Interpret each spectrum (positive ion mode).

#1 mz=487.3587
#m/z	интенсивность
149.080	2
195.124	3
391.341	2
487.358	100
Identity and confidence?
Likely formula C25H52O7 ([M+Na]+, ion C25H52NaO7+). Likely class: Organooxygen compounds. This ion alone may not settle the call. Retention 9.2 min.
Peaks: m/z 487.358 precursor | m/z 391.341 C22H47O5+ loss of C3H5NaO2 | m/z 195.124 C8H19O5+ | m/z 149.080 C6H13O4+

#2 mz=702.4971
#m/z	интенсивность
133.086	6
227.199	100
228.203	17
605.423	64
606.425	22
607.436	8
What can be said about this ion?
Ion formula C34H72NO13+; adduct and structure open. Retention 8.3 min.
Peaks: m/z 607.436 C32H63O10+ loss of C2H9NO3 | m/z 605.423 C32H61O10+ loss of C2H11NO3 | m/z 227.199 C14H27O2+

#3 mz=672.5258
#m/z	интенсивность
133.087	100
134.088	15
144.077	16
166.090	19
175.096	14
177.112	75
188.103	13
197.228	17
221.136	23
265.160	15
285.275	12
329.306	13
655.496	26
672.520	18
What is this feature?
Likely formula C34H70O11 ([M+NH4]+, ion C34H74NO11+). Likely class: Organooxygen compounds. Retention 9.6 min.
Peaks: m/z 672.520 precursor | m/z 655.496 C34H71O11+ loss of NH3 | m/z 329.306 C20H41O3+ | m/z 265.160 C19H21O+ | m/z 197.228 C14H29+ | m/z 175.096 C8H15O4+
Possible structures for C34H70O11 [M+NH4]+ (probability): CCCCCCCCCCCCCCOCCOCCOCCOCCOCCOCCOCCOCCOCCOCCO (51%) | none of these (49%)

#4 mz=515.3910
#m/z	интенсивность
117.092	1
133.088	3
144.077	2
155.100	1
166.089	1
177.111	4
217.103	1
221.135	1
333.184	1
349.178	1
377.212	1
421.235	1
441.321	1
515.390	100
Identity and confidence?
Likely formula C27H56O7 ([M+Na]+, ion C27H56NaO7+). Likely class: Organooxygen compounds. This ion alone may not settle the call. Retention 10.2 min.
Peaks: m/z 515.390 precursor | m/z 441.321 C23H46NaO6+ loss of C4H10O | m/z 333.184 C14H30NaO7+ | m/z 117.092 C6H13O2+

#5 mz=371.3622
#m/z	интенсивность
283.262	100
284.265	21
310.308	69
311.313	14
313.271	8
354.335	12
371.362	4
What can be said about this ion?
Likely formula C22H46N2O2 ([M+H]+, ion C22H47N2O2+). Retention 8.4 min.
Peaks: m/z 371.362 precursor | m/z 354.335 C22H44NO2+ loss of NH3 | m/z 310.308 C20H40NO+ loss of C2H7NO | m/z 283.262 C18H35O2+ loss of C4H12N2
Possible structures for C22H46N2O2 [M+H]+ (probability): N-[2-(2-hydroxyethylamino)ethyl]octadecanamide, CCCCCCCCCCCCCCCCCC(=O)NCCNCCO (30%) | N-(2-aminoethyl)-N-(2-hydroxyethyl)octadecanamide, CCCCCCCCCCCCCCCCCC(=O)N(CCN)CCO (3%) | none of these (67%)

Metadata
Species named by the depositors: Homo sapiens
Mass spectrometer: maXis
Health: asthma
Material: child mattress dust
Project: Mattress Dust
